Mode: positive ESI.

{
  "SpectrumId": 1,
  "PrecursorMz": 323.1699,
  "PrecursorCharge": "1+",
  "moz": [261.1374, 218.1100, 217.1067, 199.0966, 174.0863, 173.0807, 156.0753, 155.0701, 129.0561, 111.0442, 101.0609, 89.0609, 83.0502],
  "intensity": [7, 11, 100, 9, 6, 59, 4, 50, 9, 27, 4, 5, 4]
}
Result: The ion is C14H27O8+. Likely class: Fatty Acyls. (p = 0.98). Elutes at 683 s.
Fragment ions: 217.1067: C10H17O5+; 129.0561: C6H9O3+; 111.0442: C6H7O2+; 101.0609: C5H9O2+; 89.0609: C4H9O2+; 83.0502: C5H7O+

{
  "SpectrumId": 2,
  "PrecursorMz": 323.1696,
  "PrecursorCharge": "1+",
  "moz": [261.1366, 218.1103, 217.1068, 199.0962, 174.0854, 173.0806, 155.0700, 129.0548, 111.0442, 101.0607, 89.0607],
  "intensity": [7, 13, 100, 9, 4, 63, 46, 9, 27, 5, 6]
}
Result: The ion is C14H27O8+. Likely class: Fatty Acyls. (p = 0.98). Elutes at 701 s.
Fragment ions: 261.1366: C12H21O6+ loss of C2H6O2; 217.1068: C10H17O5+; 129.0548: C6H9O3+; 111.0442: C6H7O2+; 101.0607: C5H9O2+; 89.0607: C4H9O2+

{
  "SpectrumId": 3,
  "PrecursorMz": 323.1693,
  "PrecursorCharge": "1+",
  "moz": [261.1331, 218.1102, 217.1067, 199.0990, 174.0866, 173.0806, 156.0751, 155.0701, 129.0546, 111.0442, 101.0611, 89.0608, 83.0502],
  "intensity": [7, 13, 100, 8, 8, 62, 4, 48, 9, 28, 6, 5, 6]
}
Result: The ion is C14H27O8+. Likely class: Fatty Acyls. (p = 0.98). Elutes at 688 s.
Fragment ions: 261.1331: C12H21O6+ loss of C2H6O2; 217.1067: C10H17O5+; 129.0546: C6H9O3+; 111.0442: C6H7O2+; 101.0611: C5H9O2+; 89.0608: C4H9O2+; 83.0502: C5H7O+

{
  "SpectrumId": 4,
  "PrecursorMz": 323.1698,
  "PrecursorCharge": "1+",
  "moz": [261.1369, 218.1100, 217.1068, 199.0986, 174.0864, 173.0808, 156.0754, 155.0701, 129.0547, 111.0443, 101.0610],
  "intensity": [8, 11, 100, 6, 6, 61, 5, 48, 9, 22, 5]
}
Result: The ion is C14H27O8+. (p = 0.98). Elutes at 713 s.
Fragment ions: 261.1369: C12H21O6+ loss of C2H6O2; 217.1068: C10H17O5+; 129.0547: C6H9O3+; 111.0443: C6H7O2+; 101.0610: C5H9O2+

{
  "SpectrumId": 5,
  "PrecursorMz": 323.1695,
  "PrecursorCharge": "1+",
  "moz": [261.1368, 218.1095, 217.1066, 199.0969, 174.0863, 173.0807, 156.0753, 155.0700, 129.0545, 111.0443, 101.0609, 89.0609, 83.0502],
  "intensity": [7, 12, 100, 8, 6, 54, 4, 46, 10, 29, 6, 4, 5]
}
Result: The ion is C14H27O8+. Likely class: Fatty Acyls. (p = 0.98). Elutes at 695 s.
Fragment ions: 261.1368: C12H21O6+ loss of C2H6O2; 217.1066: C10H17O5+; 129.0545: C6H9O3+; 111.0443: C6H7O2+; 101.0609: C5H9O2+; 89.0609: C4H9O2+; 83.0502: C5H7O+

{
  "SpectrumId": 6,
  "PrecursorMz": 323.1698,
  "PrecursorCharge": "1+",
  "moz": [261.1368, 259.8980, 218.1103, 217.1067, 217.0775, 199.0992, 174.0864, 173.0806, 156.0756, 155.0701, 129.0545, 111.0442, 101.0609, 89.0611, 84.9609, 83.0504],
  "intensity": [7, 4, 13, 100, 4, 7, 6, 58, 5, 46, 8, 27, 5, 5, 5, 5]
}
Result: The ion is C14H27O8+. (p = 0.98). Elutes at 663 s.
Fragment ions: 261.1368: C12H21O6+ loss of C2H6O2; 217.1067: C10H17O5+; 129.0545: C6H9O3+; 111.0442: C6H7O2+; 101.0609: C5H9O2+; 89.0611: C4H9O2+; 83.0504: C5H7O+

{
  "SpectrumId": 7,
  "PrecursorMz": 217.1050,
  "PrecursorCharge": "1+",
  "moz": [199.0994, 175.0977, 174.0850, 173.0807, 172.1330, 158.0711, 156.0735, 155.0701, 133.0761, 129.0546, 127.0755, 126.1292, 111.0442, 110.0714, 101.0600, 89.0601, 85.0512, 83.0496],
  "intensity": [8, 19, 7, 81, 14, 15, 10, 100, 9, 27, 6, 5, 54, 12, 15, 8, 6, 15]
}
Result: The ion is C10H17O5+. (p = 0.99). Elutes at 652 s.
Fragment ions: 175.0977: C8H15O4+ loss of C2H2O; 129.0546: C6H9O3+ loss of C4H8O2; 127.0755: C7H11O2+ loss of C3H6O3; 111.0442: C6H7O2+; 101.0600: C5H9O2+; 89.0601: C4H9O2+; 83.0496: C5H7O+

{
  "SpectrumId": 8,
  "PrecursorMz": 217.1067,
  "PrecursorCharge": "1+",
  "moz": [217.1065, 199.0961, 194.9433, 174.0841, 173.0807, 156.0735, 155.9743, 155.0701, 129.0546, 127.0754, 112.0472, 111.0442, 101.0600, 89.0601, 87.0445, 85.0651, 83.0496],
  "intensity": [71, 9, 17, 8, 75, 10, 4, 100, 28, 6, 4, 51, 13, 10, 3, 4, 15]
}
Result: The ion is C10H17O5+. (p = 0.99). Elutes at 693 s.
Fragment ions: 217.1065: precursor; 199.0961: C10H15O4+ loss of H2O; 129.0546: C6H9O3+ loss of C4H8O2; 127.0754: C7H11O2+ loss of C3H6O3; 111.0442: C6H7O2+; 101.0600: C5H9O2+; 89.0601: C4H9O2+; 83.0496: C5H7O+

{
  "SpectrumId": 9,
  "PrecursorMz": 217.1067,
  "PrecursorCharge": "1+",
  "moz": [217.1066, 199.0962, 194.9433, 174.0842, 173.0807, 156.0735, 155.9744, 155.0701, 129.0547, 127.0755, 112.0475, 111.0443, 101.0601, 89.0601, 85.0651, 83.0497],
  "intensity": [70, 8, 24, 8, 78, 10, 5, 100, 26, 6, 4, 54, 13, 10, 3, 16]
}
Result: The ion is C10H17O5+. May be an in-source fragment. (p = 0.99). Elutes at 711 s.
Fragment ions: 217.1066: precursor; 199.0962: C10H15O4+ loss of H2O; 129.0547: C6H9O3+ loss of C4H8O2; 127.0755: C7H11O2+ loss of C3H6O3; 111.0443: C6H7O2+; 101.0601: C5H9O2+; 89.0601: C4H9O2+; 83.0497: C5H7O+

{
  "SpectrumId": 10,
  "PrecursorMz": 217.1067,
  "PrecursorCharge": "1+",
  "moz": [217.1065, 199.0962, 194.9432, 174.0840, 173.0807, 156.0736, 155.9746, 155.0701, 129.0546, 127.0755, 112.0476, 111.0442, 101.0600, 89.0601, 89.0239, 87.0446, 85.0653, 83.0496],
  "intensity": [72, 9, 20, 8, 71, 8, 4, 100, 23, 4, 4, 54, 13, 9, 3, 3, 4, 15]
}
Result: The ion is C10H17O5+. May be an in-source fragment. (p = 0.99). Elutes at 699 s.
Fragment ions: 217.1065: precursor; 199.0962: C10H15O4+ loss of H2O; 129.0546: C6H9O3+ loss of C4H8O2; 111.0442: C6H7O2+; 101.0600: C5H9O2+; 89.0601: C4H9O2+; 83.0496: C5H7O+

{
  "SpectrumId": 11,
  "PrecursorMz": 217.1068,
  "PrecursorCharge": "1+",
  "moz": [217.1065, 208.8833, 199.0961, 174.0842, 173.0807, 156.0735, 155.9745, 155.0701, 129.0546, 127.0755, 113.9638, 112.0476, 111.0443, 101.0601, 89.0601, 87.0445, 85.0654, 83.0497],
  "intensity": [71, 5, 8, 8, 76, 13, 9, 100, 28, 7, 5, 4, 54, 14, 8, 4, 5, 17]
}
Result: The ion is C10H17O5+. (p = 0.99). Elutes at 670 s.
Fragment ions: 217.1065: precursor; 199.0961: C10H15O4+ loss of H2O; 129.0546: C6H9O3+ loss of C4H8O2; 127.0755: C7H11O2+ loss of C3H6O3; 111.0443: C6H7O2+; 101.0601: C5H9O2+; 89.0601: C4H9O2+; 87.0445: C4H7O2+; 85.0654: C5H9O+; 83.0497: C5H7O+

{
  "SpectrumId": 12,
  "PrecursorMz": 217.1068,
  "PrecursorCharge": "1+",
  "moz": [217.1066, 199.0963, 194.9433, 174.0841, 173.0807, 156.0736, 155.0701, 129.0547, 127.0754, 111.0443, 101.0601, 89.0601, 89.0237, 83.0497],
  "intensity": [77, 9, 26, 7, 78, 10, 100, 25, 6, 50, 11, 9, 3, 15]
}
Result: The ion is C10H17O5+. (p = 0.99). Elutes at 716 s.
Fragment ions: 217.1066: precursor; 199.0963: C10H15O4+ loss of H2O; 129.0547: C6H9O3+ loss of C4H8O2; 127.0754: C7H11O2+ loss of C3H6O3; 111.0443: C6H7O2+; 101.0601: C5H9O2+; 89.0601: C4H9O2+; 83.0497: C5H7O+

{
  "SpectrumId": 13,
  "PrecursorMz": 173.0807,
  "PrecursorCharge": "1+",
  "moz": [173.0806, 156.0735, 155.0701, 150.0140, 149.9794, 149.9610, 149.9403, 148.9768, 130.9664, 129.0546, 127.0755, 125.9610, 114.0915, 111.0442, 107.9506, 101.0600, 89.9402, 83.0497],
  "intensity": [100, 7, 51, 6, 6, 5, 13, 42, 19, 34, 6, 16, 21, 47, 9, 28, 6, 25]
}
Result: The ion is C8H13O4+. May be an in-source fragment. (p = 0.99). Elutes at 704 s.
Fragment ions: 129.0546: C6H9O3+ loss of C2H4O; 127.0755: C7H11O2+ loss of CH2O2; 111.0442: C6H7O2+ loss of C2H6O2; 101.0600: C5H9O2+ loss of C3H4O2; 83.0497: C5H7O+ loss of C3H6O3

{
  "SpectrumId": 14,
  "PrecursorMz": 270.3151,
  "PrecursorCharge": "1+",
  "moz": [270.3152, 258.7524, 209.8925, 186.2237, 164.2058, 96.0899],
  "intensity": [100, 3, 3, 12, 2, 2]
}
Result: The ion is C18H40N+. Likely class: Organonitrogen compounds. (p = 0.90). Elutes at 720 s.
Fragment ions: 270.3152: precursor; 186.2237: C12H28N+ loss of C6H12

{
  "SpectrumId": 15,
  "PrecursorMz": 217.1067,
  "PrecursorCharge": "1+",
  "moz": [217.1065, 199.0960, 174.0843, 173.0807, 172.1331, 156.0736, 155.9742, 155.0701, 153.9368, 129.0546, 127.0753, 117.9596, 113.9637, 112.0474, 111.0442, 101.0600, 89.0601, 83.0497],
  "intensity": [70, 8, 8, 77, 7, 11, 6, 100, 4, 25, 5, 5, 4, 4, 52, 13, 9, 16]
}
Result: The ion is C10H17O5+. (p = 0.99). Elutes at 658 s.
Fragment ions: 217.1065: precursor; 199.0960: C10H15O4+ loss of H2O; 129.0546: C6H9O3+ loss of C4H8O2; 127.0753: C7H11O2+ loss of C3H6O3; 111.0442: C6H7O2+; 101.0600: C5H9O2+; 89.0601: C4H9O2+; 83.0497: C5H7O+

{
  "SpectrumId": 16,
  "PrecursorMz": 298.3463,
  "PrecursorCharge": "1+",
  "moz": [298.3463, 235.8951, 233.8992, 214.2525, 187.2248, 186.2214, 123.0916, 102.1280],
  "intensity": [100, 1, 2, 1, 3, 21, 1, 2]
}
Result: The ion is C20H44N+. Likely class: Organonitrogen compounds. (p = 0.97). Elutes at 653 s.
Fragment ions: 298.3463: precursor; 186.2214: C12H28N+; 102.1280: C6H16N+

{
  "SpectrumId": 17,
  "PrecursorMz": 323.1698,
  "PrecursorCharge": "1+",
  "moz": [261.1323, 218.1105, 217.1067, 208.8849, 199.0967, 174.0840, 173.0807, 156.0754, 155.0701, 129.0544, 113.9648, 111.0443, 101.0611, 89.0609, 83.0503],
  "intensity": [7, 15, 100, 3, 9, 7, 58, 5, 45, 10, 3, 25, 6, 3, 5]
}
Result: The ion is C14H27O8+. (p = 0.98). Elutes at 669 s.
Fragment ions: 261.1323: C12H21O6+ loss of C2H6O2; 217.1067: C10H17O5+; 129.0544: C6H9O3+; 111.0443: C6H7O2+; 101.0611: C5H9O2+; 83.0503: C5H7O+

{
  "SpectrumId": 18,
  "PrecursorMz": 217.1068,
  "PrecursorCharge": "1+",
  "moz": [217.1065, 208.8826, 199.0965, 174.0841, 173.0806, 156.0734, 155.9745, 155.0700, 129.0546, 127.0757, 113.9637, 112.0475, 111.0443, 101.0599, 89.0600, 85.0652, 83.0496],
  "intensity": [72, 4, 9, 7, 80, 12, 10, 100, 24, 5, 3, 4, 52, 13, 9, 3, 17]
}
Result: The ion is C10H17O5+. (p = 0.99). Elutes at 676 s.
Fragment ions: 217.1065: precursor; 199.0965: C10H15O4+ loss of H2O; 129.0546: C6H9O3+ loss of C4H8O2; 127.0757: C7H11O2+ loss of C3H6O3; 111.0443: C6H7O2+; 101.0599: C5H9O2+; 89.0600: C4H9O2+; 83.0496: C5H7O+

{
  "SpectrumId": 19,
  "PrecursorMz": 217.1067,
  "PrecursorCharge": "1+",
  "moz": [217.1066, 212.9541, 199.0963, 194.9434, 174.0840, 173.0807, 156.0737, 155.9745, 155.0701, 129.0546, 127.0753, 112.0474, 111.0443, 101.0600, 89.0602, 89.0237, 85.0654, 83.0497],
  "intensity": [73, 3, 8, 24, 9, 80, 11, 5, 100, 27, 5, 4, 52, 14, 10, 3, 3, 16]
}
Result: The ion is C10H17O5+. (p = 0.99). Elutes at 705 s.
Fragment ions: 217.1066: precursor; 199.0963: C10H15O4+ loss of H2O; 129.0546: C6H9O3+ loss of C4H8O2; 127.0753: C7H11O2+ loss of C3H6O3; 111.0443: C6H7O2+; 101.0600: C5H9O2+; 89.0602: C4H9O2+; 83.0497: C5H7O+

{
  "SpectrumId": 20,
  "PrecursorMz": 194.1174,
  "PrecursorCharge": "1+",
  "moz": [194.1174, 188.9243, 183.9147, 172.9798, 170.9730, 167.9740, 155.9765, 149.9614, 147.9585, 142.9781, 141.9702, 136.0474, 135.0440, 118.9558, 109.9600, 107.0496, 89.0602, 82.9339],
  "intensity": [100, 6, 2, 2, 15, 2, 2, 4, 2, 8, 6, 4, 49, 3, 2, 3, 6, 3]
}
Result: The ion is C11H16NO2+. (p = 0.90). Elutes at 712 s.
Fragment ions: 194.1174: precursor; 135.0440: C8H7O2+ loss of C3H9N; 107.0496: C7H7O+ loss of C4H9NO

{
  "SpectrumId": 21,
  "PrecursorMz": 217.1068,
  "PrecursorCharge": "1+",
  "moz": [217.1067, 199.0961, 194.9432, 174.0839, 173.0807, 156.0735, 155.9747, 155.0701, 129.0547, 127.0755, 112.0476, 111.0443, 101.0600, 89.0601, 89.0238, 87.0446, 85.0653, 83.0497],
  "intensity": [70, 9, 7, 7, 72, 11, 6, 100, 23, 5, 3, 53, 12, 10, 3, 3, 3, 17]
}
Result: The ion is C10H17O5+. (p = 0.99). Elutes at 681 s.
Fragment ions: 217.1067: precursor; 199.0961: C10H15O4+ loss of H2O; 129.0547: C6H9O3+ loss of C4H8O2; 127.0755: C7H11O2+ loss of C3H6O3; 111.0443: C6H7O2+; 101.0600: C5H9O2+; 89.0601: C4H9O2+; 83.0497: C5H7O+

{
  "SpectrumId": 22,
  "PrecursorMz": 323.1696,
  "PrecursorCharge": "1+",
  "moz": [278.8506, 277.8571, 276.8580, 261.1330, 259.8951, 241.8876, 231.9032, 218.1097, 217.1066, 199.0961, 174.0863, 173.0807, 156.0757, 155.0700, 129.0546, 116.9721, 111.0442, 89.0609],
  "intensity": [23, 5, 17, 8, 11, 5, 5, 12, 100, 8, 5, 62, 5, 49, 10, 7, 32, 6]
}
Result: The ion is C14H27O8+. Likely class: Fatty Acyls. (p = 0.98). Elutes at 658 s.
Fragment ions: 261.1330: C12H21O6+ loss of C2H6O2; 217.1066: C10H17O5+; 129.0546: C6H9O3+; 111.0442: C6H7O2+; 89.0609: C4H9O2+

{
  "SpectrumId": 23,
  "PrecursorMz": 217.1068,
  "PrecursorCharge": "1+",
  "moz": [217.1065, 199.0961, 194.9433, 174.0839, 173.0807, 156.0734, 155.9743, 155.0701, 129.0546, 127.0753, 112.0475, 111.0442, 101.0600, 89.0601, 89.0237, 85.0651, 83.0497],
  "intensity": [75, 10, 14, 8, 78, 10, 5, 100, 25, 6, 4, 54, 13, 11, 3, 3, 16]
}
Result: The ion is C10H17O5+. (p = 0.99). Elutes at 687 s.
Fragment ions: 217.1065: precursor; 199.0961: C10H15O4+ loss of H2O; 129.0546: C6H9O3+ loss of C4H8O2; 127.0753: C7H11O2+ loss of C3H6O3; 111.0442: C6H7O2+; 101.0600: C5H9O2+; 89.0601: C4H9O2+; 83.0497: C5H7O+

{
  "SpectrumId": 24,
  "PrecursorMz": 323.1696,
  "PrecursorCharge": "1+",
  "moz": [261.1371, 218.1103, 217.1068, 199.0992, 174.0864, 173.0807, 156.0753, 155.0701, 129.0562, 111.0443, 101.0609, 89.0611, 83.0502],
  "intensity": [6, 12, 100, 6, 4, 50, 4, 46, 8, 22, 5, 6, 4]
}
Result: The ion is C14H27O8+. Likely class: Fatty Acyls. (p = 0.98). Elutes at 707 s.
Fragment ions: 261.1371: C12H21O6+ loss of C2H6O2; 217.1068: C10H17O5+; 129.0562: C6H9O3+; 111.0443: C6H7O2+; 101.0609: C5H9O2+; 89.0611: C4H9O2+

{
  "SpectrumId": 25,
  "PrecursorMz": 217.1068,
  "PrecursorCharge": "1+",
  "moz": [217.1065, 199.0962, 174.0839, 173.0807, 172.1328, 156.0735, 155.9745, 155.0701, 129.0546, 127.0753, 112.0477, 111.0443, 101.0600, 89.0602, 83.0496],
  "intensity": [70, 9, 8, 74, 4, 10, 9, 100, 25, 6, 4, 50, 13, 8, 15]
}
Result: The ion is C10H17O5+. (p = 0.99). Elutes at 664 s.
Fragment ions: 217.1065: precursor; 199.0962: C10H15O4+ loss of H2O; 129.0546: C6H9O3+ loss of C4H8O2; 127.0753: C7H11O2+ loss of C3H6O3; 111.0443: C6H7O2+; 101.0600: C5H9O2+; 89.0602: C4H9O2+; 83.0496: C5H7O+

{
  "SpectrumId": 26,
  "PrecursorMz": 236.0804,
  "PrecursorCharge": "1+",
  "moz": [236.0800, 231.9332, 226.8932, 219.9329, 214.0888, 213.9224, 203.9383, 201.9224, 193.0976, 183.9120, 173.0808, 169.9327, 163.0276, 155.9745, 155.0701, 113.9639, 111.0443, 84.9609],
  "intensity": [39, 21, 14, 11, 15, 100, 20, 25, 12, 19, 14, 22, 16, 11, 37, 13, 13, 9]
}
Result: Unknown. Elutes at 672 s.

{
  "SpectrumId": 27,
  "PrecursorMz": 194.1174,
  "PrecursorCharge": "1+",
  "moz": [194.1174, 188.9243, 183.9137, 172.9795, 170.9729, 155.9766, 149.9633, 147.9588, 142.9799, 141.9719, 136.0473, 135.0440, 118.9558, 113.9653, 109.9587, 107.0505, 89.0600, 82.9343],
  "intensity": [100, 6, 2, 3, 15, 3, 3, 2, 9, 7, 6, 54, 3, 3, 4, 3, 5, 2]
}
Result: The ion is C11H16NO2+. (p = 0.90). Elutes at 718 s.
Fragment ions: 194.1174: precursor; 135.0440: C8H7O2+ loss of C3H9N; 107.0505: C7H7O+ loss of C4H9NO

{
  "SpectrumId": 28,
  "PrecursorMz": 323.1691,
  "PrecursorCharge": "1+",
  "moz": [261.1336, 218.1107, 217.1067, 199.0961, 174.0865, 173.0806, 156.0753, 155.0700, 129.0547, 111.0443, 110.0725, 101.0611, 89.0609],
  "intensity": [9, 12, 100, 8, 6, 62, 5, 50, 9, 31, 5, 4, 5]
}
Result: The ion is C14H27O8+. Likely class: Fatty Acyls. (p = 0.98). Elutes at 675 s.
Fragment ions: 261.1336: C12H21O6+ loss of C2H6O2; 217.1067: C10H17O5+; 129.0547: C6H9O3+; 111.0443: C6H7O2+; 101.0611: C5H9O2+; 89.0609: C4H9O2+

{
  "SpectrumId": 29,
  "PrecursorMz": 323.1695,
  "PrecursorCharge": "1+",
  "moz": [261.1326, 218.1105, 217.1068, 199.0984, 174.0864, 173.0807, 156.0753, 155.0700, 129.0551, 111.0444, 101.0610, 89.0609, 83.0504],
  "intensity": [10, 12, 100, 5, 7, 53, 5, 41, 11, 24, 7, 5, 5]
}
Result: The ion is C14H27O8+. Likely class: Fatty Acyls. (p = 0.98). Elutes at 718 s.
Fragment ions: 261.1326: C12H21O6+ loss of C2H6O2; 217.1068: C10H17O5+; 129.0551: C6H9O3+; 111.0444: C6H7O2+; 101.0610: C5H9O2+; 89.0609: C4H9O2+; 83.0504: C5H7O+

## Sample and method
Organism: Homo sapiens
Mass spectrometer: Q Exactive
Study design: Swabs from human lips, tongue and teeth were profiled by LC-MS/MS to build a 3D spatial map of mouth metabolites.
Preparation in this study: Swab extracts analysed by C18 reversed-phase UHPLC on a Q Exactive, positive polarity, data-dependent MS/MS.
Material: mouth swab
Method: C18 RP-UHPLC, Q Exactive, positive mode
Data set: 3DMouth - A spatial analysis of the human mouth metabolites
Tags: Human, Swab, Mouth, Teeth
Repository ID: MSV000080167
